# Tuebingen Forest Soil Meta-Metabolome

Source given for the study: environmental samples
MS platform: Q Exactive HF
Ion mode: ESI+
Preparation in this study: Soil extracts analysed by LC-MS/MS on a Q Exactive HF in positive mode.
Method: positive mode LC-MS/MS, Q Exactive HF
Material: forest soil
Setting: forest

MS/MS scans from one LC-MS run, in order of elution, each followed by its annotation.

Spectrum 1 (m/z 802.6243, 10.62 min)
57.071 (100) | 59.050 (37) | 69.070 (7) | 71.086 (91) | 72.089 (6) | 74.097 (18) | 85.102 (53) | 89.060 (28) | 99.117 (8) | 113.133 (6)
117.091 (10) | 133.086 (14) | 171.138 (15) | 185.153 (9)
Likely formula C41H84O13 ([M+NH4]+, ion C41H88NO13+). Class: Organooxygen compounds.
Annotated peaks: m/z 57.071 C4H9+ | m/z 59.050 C3H7O+ | m/z 69.070 C5H9+ | m/z 71.086 C5H11+ | m/z 85.102 C6H13+ | m/z 89.060 C4H9O2+ | m/z 99.117 C7H15+ | m/z 113.133 C8H17+ | m/z 117.091 C6H13O2+ | m/z 171.138 C10H19O2+ | m/z 185.153 C11H21O2+
Ranked candidates for C41H84O13 [M+NH4]+: CCCCCCCCCCCCOCC(C)OCC(C)OCC(C)OCC(C)OCC(C)OCCOCCOCCOCCOCCOCCOCCO (in silico) 0.14 | not listed 0.86

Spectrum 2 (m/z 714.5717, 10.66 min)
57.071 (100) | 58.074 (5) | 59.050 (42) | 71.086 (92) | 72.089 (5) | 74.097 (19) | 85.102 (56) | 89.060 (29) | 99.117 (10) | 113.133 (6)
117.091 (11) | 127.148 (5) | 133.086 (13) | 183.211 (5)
Likely formula C37H76O11 ([M+NH4]+, ion C37H80NO11+).
Annotated peaks: m/z 57.071 C4H9+ | m/z 59.050 C3H7O+ | m/z 71.086 C5H11+ | m/z 85.102 C6H13+ | m/z 99.117 C7H15+ | m/z 113.133 C8H17+ | m/z 117.091 C6H13O2+ | m/z 127.148 C9H19+ | m/z 183.211 C13H27+
Ranked candidates for C37H76O11 [M+NH4]+: CCCCCCCCCCCCCOCC(C)OCC(C)OCC(C)OCC(C)OCCOCCOCCOCCOCCOCCO 0.30 | CCCCCCCCCCCCCCCCCOCCOCCOCCOCCOCCOCCOCCOCCOCCOCCO 0.10 | CCCCCCCCCCCCCCOCC(C)OCC(C)OCC(C)OCCOCCOCCOCCOCCOCCOCCO 0.05 | CCCCCCCCCCCCOCC(C)OCC(C)OCC(C)OCC(C)OCC(C)OCCOCCOCCOCCOCCO 0.03 | not listed 0.52

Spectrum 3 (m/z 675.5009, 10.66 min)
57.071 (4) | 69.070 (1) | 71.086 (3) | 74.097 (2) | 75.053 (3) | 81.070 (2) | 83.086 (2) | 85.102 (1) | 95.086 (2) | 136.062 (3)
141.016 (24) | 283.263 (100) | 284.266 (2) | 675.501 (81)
Likely formula C35H72O10 ([M+Na]+, ion C35H72NaO10+). Another ion of the same compound would help confirm this.
Annotated peaks: m/z 283.263 C18H35O2+ | m/z 675.501 C35H72NaO10+ (precursor)

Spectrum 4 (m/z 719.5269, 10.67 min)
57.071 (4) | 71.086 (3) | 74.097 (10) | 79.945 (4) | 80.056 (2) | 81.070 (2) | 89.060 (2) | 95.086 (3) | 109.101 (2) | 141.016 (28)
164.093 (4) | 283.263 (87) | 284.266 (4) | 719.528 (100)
Likely formula C37H76O11 ([M+Na]+, ion C37H76NaO11+). Another ion of the same compound would help confirm this.
Annotated peaks: m/z 57.071 C4H9+ | m/z 283.263 C18H35O2+ | m/z 719.528 C37H76NaO11+ (precursor)

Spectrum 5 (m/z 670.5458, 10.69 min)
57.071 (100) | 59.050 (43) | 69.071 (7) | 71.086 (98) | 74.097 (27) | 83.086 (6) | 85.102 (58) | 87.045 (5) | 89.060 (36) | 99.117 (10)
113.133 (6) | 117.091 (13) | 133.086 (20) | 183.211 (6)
Composition C35H76NO10+; not identified further.
Annotated peaks: m/z 57.071 C4H9+ | m/z 59.050 C3H7O+ | m/z 69.071 C5H9+ | m/z 71.086 C5H11+ | m/z 83.086 C6H11+ | m/z 85.102 C6H13+ | m/z 87.045 C4H7O2+ | m/z 99.117 C7H15+ | m/z 113.133 C8H17+ | m/z 117.091 C6H13O2+ | m/z 183.211 C13H27+

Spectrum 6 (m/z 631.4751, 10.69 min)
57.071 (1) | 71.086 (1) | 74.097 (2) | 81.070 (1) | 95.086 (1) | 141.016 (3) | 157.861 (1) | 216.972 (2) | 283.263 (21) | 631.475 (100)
Likely formula C33H68O9 ([M+Na]+, ion C33H68NaO9+). Another ion of the same compound would help confirm this.
Annotated peaks: m/z 57.071 C4H9+ | m/z 95.086 C7H11+ | m/z 283.263 C18H35O2+ | m/z 631.475 C33H68NaO9+ (precursor)

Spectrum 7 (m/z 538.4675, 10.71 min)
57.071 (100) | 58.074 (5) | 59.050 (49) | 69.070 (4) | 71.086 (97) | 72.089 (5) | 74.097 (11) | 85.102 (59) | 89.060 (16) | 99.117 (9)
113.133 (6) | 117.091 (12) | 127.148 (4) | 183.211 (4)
Likely formula C29H60O7 ([M+NH4]+, ion C29H64NO7+).
Annotated peaks: m/z 57.071 C4H9+ | m/z 59.050 C3H7O+ | m/z 69.070 C5H9+ | m/z 71.086 C5H11+ | m/z 85.102 C6H13+ | m/z 99.117 C7H15+ | m/z 113.133 C8H17+ | m/z 117.091 C6H13O2+ | m/z 127.148 C9H19+ | m/z 183.211 C13H27+
Ranked candidates for C29H60O7 [M+NH4]+: CCCCCCCCCCCCCOCC(C)OCC(C)OCC(C)OCC(C)OCCOCCO 0.25 | CCCCCCCCCCCCCCOCC(C)OCC(C)OCC(C)OCCOCCOCCO 0.04 | CCCCCCCCCCCCCCCOCC(C)OCC(C)OCCOCCOCCOCCO 0.03 | not listed 0.68

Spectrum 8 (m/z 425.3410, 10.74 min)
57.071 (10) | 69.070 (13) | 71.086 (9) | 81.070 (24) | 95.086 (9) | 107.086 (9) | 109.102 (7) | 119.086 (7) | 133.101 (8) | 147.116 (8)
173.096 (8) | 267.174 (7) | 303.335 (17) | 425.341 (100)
Composition C29H45O2+; not identified further.
Annotated peaks: m/z 57.071 C4H9+ | m/z 69.070 C5H9+ | m/z 71.086 C5H11+ | m/z 81.070 C6H9+ | m/z 95.086 C7H11+ | m/z 107.086 C8H11+ | m/z 109.102 C8H13+ | m/z 119.086 C9H11+ | m/z 173.096 C12H13O+ | m/z 425.341 C29H45O2+ (precursor)

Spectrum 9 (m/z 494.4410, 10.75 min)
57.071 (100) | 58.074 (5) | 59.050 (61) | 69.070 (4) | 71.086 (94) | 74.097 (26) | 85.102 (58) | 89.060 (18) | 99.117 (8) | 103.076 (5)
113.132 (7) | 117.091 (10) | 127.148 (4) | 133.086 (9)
Composition C27H60NO6+; not identified further. Class: Organooxygen compounds.
Annotated peaks: m/z 57.071 C4H9+ | m/z 59.050 C3H7O+ | m/z 69.070 C5H9+ | m/z 71.086 C5H11+ | m/z 85.102 C6H13+ | m/z 99.117 C7H15+ | m/z 103.076 C5H11O2+ | m/z 113.132 C8H17+ | m/z 117.091 C6H13O2+ | m/z 127.148 C9H19+

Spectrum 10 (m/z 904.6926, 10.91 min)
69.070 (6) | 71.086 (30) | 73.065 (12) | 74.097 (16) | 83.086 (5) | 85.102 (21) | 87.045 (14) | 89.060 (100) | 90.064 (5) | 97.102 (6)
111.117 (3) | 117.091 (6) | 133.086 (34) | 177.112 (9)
Likely formula C46H94O15 ([M+NH4]+, ion C46H98NO15+).
Annotated peaks: m/z 69.070 C5H9+ | m/z 71.086 C5H11+ | m/z 73.065 C4H9O+ | m/z 83.086 C6H11+ | m/z 85.102 C6H13+ | m/z 87.045 C4H7O2+ | m/z 89.060 C4H9O2+ | m/z 97.102 C7H13+ | m/z 117.091 C6H13O2+ | m/z 177.112 C8H17O4+
Ranked candidates for C46H94O15 [M+NH4]+: CCCCCCCCCCCCCCCCCCOCCOCCOCCOCCOCCOCCOCCOCCOCCOCCOCCOCCOCCOCCO 0.49 | not listed 0.51

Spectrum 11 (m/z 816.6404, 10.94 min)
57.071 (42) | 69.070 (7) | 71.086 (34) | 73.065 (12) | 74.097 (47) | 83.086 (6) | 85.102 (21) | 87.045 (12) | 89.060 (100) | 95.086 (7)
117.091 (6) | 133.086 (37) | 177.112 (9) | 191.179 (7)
Composition C42H90NO13+; not identified further.
Annotated peaks: m/z 57.071 C4H9+ | m/z 69.070 C5H9+ | m/z 71.086 C5H11+ | m/z 73.065 C4H9O+ | m/z 83.086 C6H11+ | m/z 85.102 C6H13+ | m/z 87.045 C4H7O2+ | m/z 89.060 C4H9O2+ | m/z 95.086 C7H11+ | m/z 117.091 C6H13O2+ | m/z 177.112 C8H17O4+ | m/z 191.179 C14H23+

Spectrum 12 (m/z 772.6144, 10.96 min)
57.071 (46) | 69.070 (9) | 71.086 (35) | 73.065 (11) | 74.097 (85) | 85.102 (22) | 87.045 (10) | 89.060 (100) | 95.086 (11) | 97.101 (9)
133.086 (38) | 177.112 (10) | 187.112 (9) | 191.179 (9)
Composition C40H86NO12+; not identified further.
Annotated peaks: m/z 57.071 C4H9+ | m/z 69.070 C5H9+ | m/z 71.086 C5H11+ | m/z 73.065 C4H9O+ | m/z 85.102 C6H13+ | m/z 87.045 C4H7O2+ | m/z 89.060 C4H9O2+ | m/z 95.086 C7H11+ | m/z 97.101 C7H13+ | m/z 177.112 C8H17O4+ | m/z 187.112 C13H15O+ | m/z 191.179 C14H23+
